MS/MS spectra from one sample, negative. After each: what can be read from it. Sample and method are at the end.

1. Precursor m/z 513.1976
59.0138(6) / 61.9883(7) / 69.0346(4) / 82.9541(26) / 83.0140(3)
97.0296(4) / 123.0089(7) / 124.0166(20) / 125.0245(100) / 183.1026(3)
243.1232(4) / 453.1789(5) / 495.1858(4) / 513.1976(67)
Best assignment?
C24H33O12-; most likely C24H34O12 as [M-H]-. No structure assigned. Energy setting: 27.5.
Peak assignments: 59.0138: C2H3O2- | 69.0346: C4H5O- | 97.0296: C5H5O2- | 124.0166: C6H4O3-• | 125.0245: C6H5O3- | 513.1976: C24H33O12- (precursor)

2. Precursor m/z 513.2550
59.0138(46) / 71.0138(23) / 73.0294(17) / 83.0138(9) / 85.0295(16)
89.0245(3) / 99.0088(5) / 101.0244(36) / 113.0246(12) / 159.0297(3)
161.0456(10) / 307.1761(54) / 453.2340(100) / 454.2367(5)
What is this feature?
C22H41O13-; most likely C20H38O11 as [M+CH3COO]-. No structure assigned. Energy setting: 27.5.
Peak assignments: 59.0138: C2H3O2- | 71.0138: C3H3O2- | 73.0294: C3H5O2- | 83.0138: C4H3O2- | 85.0295: C4H5O2- | 99.0088: C4H3O3- | 101.0244: C4H5O3- | 113.0246: C5H5O3- | 161.0456: C6H9O5- | 307.1761: C14H27O7- | 453.2340: C20H37O11-

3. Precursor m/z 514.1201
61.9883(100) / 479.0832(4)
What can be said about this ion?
Level 4: C21H24NO14-. Energy setting: 27.5.

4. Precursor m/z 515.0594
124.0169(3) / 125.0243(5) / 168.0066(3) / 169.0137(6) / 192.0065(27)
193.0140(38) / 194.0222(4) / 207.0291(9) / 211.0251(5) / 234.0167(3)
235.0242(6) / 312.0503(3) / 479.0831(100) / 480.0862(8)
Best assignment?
[M+Cl]- of C21H20O13: 11-o-Galloylbergenin, COc1c(O)cc2c(c1O)C1OC(COC(=O)c3cc(O)c(O)c(O)c3)C(O)C(O)C1OC2=O, or an isomer much like it. Likely class: Benzene and substituted derivatives. Energy setting: 27.5.
Chance of each structure for C21H20O13 [M+Cl]-: 11-o-Galloylbergenin, COc1c(O)cc2c(c1O)C1OC(COC(=O)c3cc(O)c(O)c(O)c3)C(O)C(O)C1OC2=O, p=0.39 | 4-o-Galloylbergenin, COc1c(O)cc2c(c1O)C1OC(CO)C(O)C(OC(=O)c3cc(O)c(O)c(O)c3)C1OC2=O, p=0.08 | other, p=0.53
Peak assignments: 125.0243: C6H5O3- | 169.0137: C7H5O5- | 193.0140: C9H5O5- | 207.0291: C10H7O5- | 211.0251: C9H7O6- | 235.0242: C11H7O6- | 479.0831: C21H19O13-

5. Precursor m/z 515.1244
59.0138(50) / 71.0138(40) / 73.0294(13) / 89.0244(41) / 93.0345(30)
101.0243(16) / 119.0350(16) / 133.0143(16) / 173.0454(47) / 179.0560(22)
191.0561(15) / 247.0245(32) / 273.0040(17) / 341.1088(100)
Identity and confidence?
C18H27O17-; most likely C18H28O17 as [M-H]-. No structure assigned. Energy setting: 27.5.
Peak assignments: 59.0138: C2H3O2- | 71.0138: C3H3O2- | 73.0294: C3H5O2- | 89.0244: C3H5O3- | 93.0345: C6H5O- | 101.0243: C4H5O3- | 119.0350: C4H7O4- | 133.0143: C4H5O5- | 173.0454: C7H9O5- | 179.0560: C6H11O6- | 191.0561: C7H11O6- | 247.0245: C12H7O6- | 341.1088: C12H21O11-

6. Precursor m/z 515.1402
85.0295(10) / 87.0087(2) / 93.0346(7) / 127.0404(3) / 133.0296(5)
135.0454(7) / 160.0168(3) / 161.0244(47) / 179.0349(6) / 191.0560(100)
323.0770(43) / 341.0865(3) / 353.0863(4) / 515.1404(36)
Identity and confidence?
Composition C22H27O14-; not identified further. Energy setting: 27.5.
Peak assignments: 85.0295: C4H5O2- | 93.0346: C6H5O- | 133.0296: C8H5O2- | 135.0454: C8H7O2- | 161.0244: C9H5O3- | 179.0349: C9H7O4- | 191.0560: C7H11O6- | 323.0770: C15H15O8- | 515.1404: C22H27O14- (precursor)

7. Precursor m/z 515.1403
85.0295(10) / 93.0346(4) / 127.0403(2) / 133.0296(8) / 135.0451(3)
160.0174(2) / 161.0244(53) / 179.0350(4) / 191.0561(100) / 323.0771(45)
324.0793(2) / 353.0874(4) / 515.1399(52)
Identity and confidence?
Composition C22H27O14-; not identified further. Energy setting: 27.5.
Peak assignments: 85.0295: C4H5O2- | 133.0296: C8H5O2- | 161.0244: C9H5O3- | 191.0561: C7H11O6- | 323.0771: C15H15O8- | 353.0874: C16H17O9- | 515.1399: C22H27O14- (precursor)

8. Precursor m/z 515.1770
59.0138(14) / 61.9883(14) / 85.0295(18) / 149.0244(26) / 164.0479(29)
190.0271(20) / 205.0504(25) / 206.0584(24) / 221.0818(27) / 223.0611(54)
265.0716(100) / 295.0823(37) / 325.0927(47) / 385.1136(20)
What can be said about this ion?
Composition C23H31O13-; not identified further. Energy setting: 27.5.
Peak assignments: 59.0138: C2H3O2- | 85.0295: C4H5O2- | 149.0244: C8H5O3- | 164.0479: C9H8O3-• | 190.0271: C10H6O4-• | 205.0504: C11H9O4- | 206.0584: C11H10O4-• | 221.0818: C12H13O4- | 223.0611: C11H11O5- | 265.0716: C13H13O6- | 295.0823: C14H15O7- | 325.0927: C15H17O8- | 385.1136: C17H21O10-

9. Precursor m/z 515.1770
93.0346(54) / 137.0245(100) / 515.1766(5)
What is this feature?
Composition C23H31O13-; not identified further. Energy setting: 27.5.
Peak assignments: 93.0346: C6H5O- | 137.0245: C7H5O3- | 515.1766: C23H31O13- (precursor)

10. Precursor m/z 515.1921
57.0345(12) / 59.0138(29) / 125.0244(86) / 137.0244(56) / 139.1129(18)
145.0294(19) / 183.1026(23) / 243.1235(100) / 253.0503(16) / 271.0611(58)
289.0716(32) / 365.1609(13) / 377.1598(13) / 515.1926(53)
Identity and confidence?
Composition C27H31O10-; not identified further. Energy setting: 27.5.
Peak assignments: 57.0345: C3H5O- | 59.0138: C2H3O2- | 125.0244: C6H5O3- | 137.0244: C7H5O3- | 139.1129: C9H15O- | 145.0294: C9H5O2- | 183.1026: C10H15O3- | 243.1235: C12H19O5- | 253.0503: C15H9O4- | 271.0611: C15H11O5- | 289.0716: C15H13O6- | 365.1609: C19H25O7- | 377.1598: C20H25O7- | 515.1926: C27H31O10- (precursor)

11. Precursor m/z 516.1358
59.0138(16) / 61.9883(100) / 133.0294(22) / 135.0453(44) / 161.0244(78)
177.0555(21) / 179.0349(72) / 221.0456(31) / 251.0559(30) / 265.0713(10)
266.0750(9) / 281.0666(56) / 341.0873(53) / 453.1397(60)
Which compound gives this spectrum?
Tentative composition C21H26NO14-. Energy setting: 27.5.
Peak assignments: 59.0138: C2H3O2- | 133.0294: C8H5O2- | 135.0453: C8H7O2- | 161.0244: C9H5O3- | 177.0555: C10H9O3- | 179.0349: C9H7O4- | 221.0456: C11H9O5- | 251.0559: C12H11O6- | 265.0713: C13H13O6- | 281.0666: C13H13O7- | 341.0873: C15H17O9-

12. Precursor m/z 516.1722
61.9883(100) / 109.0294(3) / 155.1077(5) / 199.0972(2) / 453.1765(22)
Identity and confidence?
Level 4: C22H30NO13-. Energy setting: 27.5.
Peak assignments: 155.1077: C9H15O2-

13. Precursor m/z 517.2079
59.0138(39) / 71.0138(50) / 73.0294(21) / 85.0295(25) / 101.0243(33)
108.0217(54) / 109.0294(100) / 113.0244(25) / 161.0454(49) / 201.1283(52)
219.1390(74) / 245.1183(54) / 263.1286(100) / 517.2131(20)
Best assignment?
Composition C27H33O10-; not identified further. Energy setting: 27.5.
Peak assignments: 59.0138: C2H3O2- | 71.0138: C3H3O2- | 73.0294: C3H5O2- | 85.0295: C4H5O2- | 101.0243: C4H5O3- | 108.0217: C6H4O2-• | 109.0294: C6H5O2- | 113.0244: C5H5O3- | 161.0454: C6H9O5- | 201.1283: C14H17O- | 219.1390: C14H19O2- | 245.1183: C15H17O3- | 263.1286: C15H19O4- | 517.2131: C27H33O10- (precursor)

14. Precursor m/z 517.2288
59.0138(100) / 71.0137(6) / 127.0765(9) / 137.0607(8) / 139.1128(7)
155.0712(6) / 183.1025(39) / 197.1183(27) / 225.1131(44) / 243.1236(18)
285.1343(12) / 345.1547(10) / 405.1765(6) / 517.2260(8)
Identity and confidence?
Composition C24H37O12-; not identified further. Energy setting: 27.5.
Peak assignments: 59.0138: C2H3O2- | 71.0137: C3H3O2- | 127.0765: C7H11O2- | 137.0607: C8H9O2- | 139.1128: C9H15O- | 155.0712: C8H11O3- | 183.1025: C10H15O3- | 197.1183: C11H17O3- | 225.1131: C12H17O4- | 243.1236: C12H19O5- | 285.1343: C14H21O6- | 345.1547: C16H25O8- | 405.1765: C18H29O10- | 517.2260: C24H37O12- (precursor)

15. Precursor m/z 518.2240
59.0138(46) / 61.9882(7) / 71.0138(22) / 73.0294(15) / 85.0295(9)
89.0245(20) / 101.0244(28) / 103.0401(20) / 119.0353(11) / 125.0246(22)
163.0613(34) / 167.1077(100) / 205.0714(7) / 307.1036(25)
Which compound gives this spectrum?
Tentative composition C23H36NO12-. Energy setting: 27.5.
Peak assignments: 59.0138: C2H3O2- | 71.0138: C3H3O2- | 73.0294: C3H5O2- | 85.0295: C4H5O2- | 89.0245: C3H5O3- | 101.0244: C4H5O3- | 103.0401: C4H7O3- | 119.0353: C4H7O4- | 125.0246: C6H5O3- | 163.0613: C6H11O5- | 167.1077: C10H15O2- | 205.0714: C8H13O6- | 307.1036: C12H19O9-

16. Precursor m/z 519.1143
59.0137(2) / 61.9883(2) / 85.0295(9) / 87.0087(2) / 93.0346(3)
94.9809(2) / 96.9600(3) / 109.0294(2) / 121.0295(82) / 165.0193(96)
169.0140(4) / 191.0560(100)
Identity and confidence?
C24H23O13-; most likely C24H24O13 as [M-H]-. No structure assigned. Energy setting: 27.5.
Peak assignments: 85.0295: C4H5O2- | 121.0295: C7H5O2- | 165.0193: C8H5O4- | 191.0560: C7H11O6-

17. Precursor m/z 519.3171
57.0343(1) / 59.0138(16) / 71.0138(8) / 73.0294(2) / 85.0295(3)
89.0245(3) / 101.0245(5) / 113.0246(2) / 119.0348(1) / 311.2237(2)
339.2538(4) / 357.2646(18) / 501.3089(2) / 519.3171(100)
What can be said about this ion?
C26H47O10-; most likely C26H48O10 as [M-H]-. No structure assigned. Energy setting: 27.5.
Peak assignments: 57.0343: C3H5O- | 59.0138: C2H3O2- | 71.0138: C3H3O2- | 73.0294: C3H5O2- | 85.0295: C4H5O2- | 89.0245: C3H5O3- | 101.0245: C4H5O3- | 113.0246: C5H5O3- | 119.0348: C4H7O4- | 311.2237: C18H31O4- | 339.2538: C20H35O4- | 357.2646: C20H37O5- | 501.3089: C26H45O9- | 519.3171: C26H47O10- (precursor)

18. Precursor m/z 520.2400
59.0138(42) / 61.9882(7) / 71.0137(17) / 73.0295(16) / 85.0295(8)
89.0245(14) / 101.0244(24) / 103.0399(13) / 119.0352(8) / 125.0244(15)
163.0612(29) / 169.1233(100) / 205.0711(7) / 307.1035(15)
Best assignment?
Tentative composition C23H38NO12-. Energy setting: 27.5.
Peak assignments: 59.0138: C2H3O2- | 71.0137: C3H3O2- | 73.0295: C3H5O2- | 85.0295: C4H5O2- | 89.0245: C3H5O3- | 101.0244: C4H5O3- | 103.0399: C4H7O3- | 119.0352: C4H7O4- | 125.0244: C6H5O3- | 163.0612: C6H11O5- | 169.1233: C10H17O2- | 205.0711: C8H13O6- | 307.1035: C12H19O9-

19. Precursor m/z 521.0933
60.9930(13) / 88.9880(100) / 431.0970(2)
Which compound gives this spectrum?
Tentative composition C23H21O14-. Energy setting: 27.5.
Peak assignments: 60.9930: CHO3- | 88.9880: C2HO4-

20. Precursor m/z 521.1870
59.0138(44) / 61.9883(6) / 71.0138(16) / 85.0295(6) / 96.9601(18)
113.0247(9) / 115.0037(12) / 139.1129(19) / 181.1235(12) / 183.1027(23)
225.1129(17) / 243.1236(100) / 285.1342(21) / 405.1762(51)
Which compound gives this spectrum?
Tentative composition C22H33O14-. Energy setting: 27.5.
Peak assignments: 59.0138: C2H3O2- | 71.0138: C3H3O2- | 85.0295: C4H5O2- | 113.0247: C5H5O3- | 115.0037: C4H3O4- | 139.1129: C9H15O- | 181.1235: C11H17O2- | 183.1027: C10H15O3- | 225.1129: C12H17O4- | 243.1236: C12H19O5- | 285.1342: C14H21O6- | 405.1762: C18H29O10-

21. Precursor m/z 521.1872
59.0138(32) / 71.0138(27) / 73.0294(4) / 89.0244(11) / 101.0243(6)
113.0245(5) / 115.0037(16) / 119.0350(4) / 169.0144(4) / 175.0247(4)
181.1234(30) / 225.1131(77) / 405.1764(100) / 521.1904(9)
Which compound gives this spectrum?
Composition C22H33O14-; not identified further. Energy setting: 27.5.
Peak assignments: 59.0138: C2H3O2- | 71.0138: C3H3O2- | 73.0294: C3H5O2- | 89.0244: C3H5O3- | 101.0243: C4H5O3- | 113.0245: C5H5O3- | 115.0037: C4H3O4- | 119.0350: C4H7O4- | 169.0144: C7H5O5- | 175.0247: C6H7O6- | 181.1234: C11H17O2- | 225.1131: C12H17O4- | 405.1764: C18H29O10- | 521.1904: C22H33O14- (precursor)

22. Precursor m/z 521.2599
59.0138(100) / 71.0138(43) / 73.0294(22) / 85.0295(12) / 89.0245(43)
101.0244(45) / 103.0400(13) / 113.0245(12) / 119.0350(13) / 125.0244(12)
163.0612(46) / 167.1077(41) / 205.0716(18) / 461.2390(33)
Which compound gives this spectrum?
Composition C24H41O12-; not identified further. Energy setting: 27.5.
Peak assignments: 59.0138: C2H3O2- | 71.0138: C3H3O2- | 73.0294: C3H5O2- | 85.0295: C4H5O2- | 89.0245: C3H5O3- | 101.0244: C4H5O3- | 103.0400: C4H7O3- | 113.0245: C5H5O3- | 119.0350: C4H7O4- | 125.0244: C6H5O3- | 163.0612: C6H11O5- | 167.1077: C10H15O2- | 205.0716: C8H13O6- | 461.2390: C22H37O10-

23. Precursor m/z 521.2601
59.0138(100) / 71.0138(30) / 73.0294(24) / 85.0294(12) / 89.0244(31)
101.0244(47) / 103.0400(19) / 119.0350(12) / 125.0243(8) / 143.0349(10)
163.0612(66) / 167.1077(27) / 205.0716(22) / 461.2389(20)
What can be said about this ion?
Composition C24H41O12-; not identified further. Energy setting: 27.5.
Peak assignments: 59.0138: C2H3O2- | 71.0138: C3H3O2- | 73.0294: C3H5O2- | 85.0294: C4H5O2- | 89.0244: C3H5O3- | 101.0244: C4H5O3- | 103.0400: C4H7O3- | 119.0350: C4H7O4- | 125.0243: C6H5O3- | 143.0349: C6H7O4- | 163.0612: C6H11O5- | 167.1077: C10H15O2- | 205.0716: C8H13O6- | 461.2389: C22H37O10-

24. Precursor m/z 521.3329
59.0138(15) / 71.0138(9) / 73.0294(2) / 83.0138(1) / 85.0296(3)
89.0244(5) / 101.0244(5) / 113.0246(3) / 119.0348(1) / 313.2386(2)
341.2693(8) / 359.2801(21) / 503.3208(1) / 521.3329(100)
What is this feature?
C26H49O10-; most likely C26H50O10 as [M-H]-. No structure assigned. Energy setting: 27.5.
Peak assignments: 59.0138: C2H3O2- | 71.0138: C3H3O2- | 73.0294: C3H5O2- | 83.0138: C4H3O2- | 85.0296: C4H5O2- | 89.0244: C3H5O3- | 101.0244: C4H5O3- | 113.0246: C5H5O3- | 119.0348: C4H7O4- | 313.2386: C18H33O4- | 341.2693: C20H37O4- | 359.2801: C20H39O5- | 521.3329: C26H49O10- (precursor)

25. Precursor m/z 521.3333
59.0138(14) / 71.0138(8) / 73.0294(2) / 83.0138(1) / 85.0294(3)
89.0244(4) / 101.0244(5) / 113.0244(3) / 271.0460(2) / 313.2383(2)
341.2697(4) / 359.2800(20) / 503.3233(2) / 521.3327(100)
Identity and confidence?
C26H49O10-; most likely C26H50O10 as [M-H]-. No structure assigned. Energy setting: 27.5.
Peak assignments: 59.0138: C2H3O2- | 71.0138: C3H3O2- | 73.0294: C3H5O2- | 83.0138: C4H3O2- | 85.0294: C4H5O2- | 89.0244: C3H5O3- | 101.0244: C4H5O3- | 113.0244: C5H5O3- | 313.2383: C18H33O4- | 341.2697: C20H37O4- | 359.2800: C20H39O5- | 503.3233: C26H47O9- | 521.3327: C26H49O10- (precursor)

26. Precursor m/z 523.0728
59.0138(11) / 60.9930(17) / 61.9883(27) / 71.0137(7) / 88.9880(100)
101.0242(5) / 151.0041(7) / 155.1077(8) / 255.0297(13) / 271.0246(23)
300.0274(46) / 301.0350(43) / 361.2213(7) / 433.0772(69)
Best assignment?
Tentative composition C22H19O15-. Energy setting: 27.5.
Peak assignments: 59.0138: C2H3O2- | 60.9930: CHO3- | 71.0137: C3H3O2- | 88.9880: C2HO4- | 101.0242: C4H5O3- | 300.0274: C15H8O7-• | 301.0350: C15H9O7- | 433.0772: C20H17O11-

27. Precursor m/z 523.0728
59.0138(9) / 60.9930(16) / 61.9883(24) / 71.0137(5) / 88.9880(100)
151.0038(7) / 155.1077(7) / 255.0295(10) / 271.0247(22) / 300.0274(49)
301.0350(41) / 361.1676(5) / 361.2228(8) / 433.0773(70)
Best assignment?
Tentative composition C22H19O15-. Energy setting: 27.5.
Peak assignments: 59.0138: C2H3O2- | 60.9930: CHO3- | 71.0137: C3H3O2- | 88.9880: C2HO4- | 300.0274: C15H8O7-• | 301.0350: C15H9O7- | 433.0773: C20H17O11-

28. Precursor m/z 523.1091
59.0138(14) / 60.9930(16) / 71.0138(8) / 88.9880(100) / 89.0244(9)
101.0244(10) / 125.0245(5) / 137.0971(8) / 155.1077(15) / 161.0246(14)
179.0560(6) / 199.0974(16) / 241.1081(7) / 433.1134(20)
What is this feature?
Best formula C23H24O14 as [M-H]-; not identified further. Energy setting: 27.5.
Peak assignments: 59.0138: C2H3O2- | 60.9930: CHO3- | 71.0138: C3H3O2- | 88.9880: C2HO4- | 89.0244: C3H5O3- | 101.0244: C4H5O3- | 125.0245: C6H5O3- | 137.0971: C9H13O- | 155.1077: C9H15O2- | 161.0246: C9H5O3- | 179.0560: C6H11O6- | 199.0974: C10H15O4- | 241.1081: C12H17O5- | 433.1134: C21H21O10-

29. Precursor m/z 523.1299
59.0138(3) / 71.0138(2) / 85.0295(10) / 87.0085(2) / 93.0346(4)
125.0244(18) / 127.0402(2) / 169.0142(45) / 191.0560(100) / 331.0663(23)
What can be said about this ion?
Composition C20H27O16-; not identified further. Energy setting: 27.5.
Peak assignments: 85.0295: C4H5O2- | 125.0244: C6H5O3- | 169.0142: C7H5O5- | 191.0560: C7H11O6- | 331.0663: C13H15O10-

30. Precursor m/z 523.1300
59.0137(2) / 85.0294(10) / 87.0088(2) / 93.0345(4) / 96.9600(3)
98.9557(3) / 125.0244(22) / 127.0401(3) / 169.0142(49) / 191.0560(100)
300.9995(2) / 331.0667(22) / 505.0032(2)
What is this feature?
Composition C20H27O16-; not identified further. Energy setting: 27.5.
Peak assignments: 85.0294: C4H5O2- | 125.0244: C6H5O3- | 169.0142: C7H5O5- | 191.0560: C7H11O6- | 331.0667: C13H15O10-

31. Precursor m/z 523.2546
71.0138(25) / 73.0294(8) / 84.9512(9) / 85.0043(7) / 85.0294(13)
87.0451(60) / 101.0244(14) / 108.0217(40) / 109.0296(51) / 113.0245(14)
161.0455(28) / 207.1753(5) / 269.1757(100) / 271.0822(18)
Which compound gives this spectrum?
Tentative composition C27H39O10-. Energy setting: 27.5.
Peak assignments: 71.0138: C3H3O2- | 73.0294: C3H5O2- | 85.0294: C4H5O2- | 87.0451: C4H7O2- | 101.0244: C4H5O3- | 108.0217: C6H4O2-• | 109.0296: C6H5O2- | 113.0245: C5H5O3- | 161.0455: C6H9O5- | 207.1753: C14H23O- | 269.1757: C15H25O4- | 271.0822: C12H15O7-

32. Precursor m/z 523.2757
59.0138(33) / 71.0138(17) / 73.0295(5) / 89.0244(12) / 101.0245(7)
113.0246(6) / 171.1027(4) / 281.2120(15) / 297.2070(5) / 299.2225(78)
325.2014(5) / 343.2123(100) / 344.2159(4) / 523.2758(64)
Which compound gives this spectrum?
Composition C24H43O12-; not identified further. Energy setting: 27.5.
Peak assignments: 59.0138: C2H3O2- | 71.0138: C3H3O2- | 73.0295: C3H5O2- | 89.0244: C3H5O3- | 101.0245: C4H5O3- | 113.0246: C5H5O3- | 171.1027: C9H15O3- | 281.2120: C17H29O3- | 297.2070: C17H29O4- | 299.2225: C17H31O4- | 325.2014: C18H29O5- | 343.2123: C18H31O6- | 523.2758: C24H43O12- (precursor)

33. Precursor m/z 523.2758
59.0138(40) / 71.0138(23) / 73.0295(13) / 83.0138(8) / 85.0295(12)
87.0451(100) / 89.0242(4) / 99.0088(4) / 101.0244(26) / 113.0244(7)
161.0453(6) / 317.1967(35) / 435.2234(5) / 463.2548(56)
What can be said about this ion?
Composition C24H43O12-; not identified further. Energy setting: 27.5.
Peak assignments: 59.0138: C2H3O2- | 71.0138: C3H3O2- | 73.0295: C3H5O2- | 83.0138: C4H3O2- | 85.0295: C4H5O2- | 87.0451: C4H7O2- | 89.0242: C3H5O3- | 99.0088: C4H3O3- | 101.0244: C4H5O3- | 113.0244: C5H5O3- | 161.0453: C6H9O5- | 317.1967: C16H29O6- | 435.2234: C20H35O10- | 463.2548: C22H39O10-

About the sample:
Species named by the depositors: Bergenia purpurascens
Mass spectrometer: Q Exactive
Dataset: Reference metabolome of Bergenia purpurascens, several tissues, redundant spectra removed
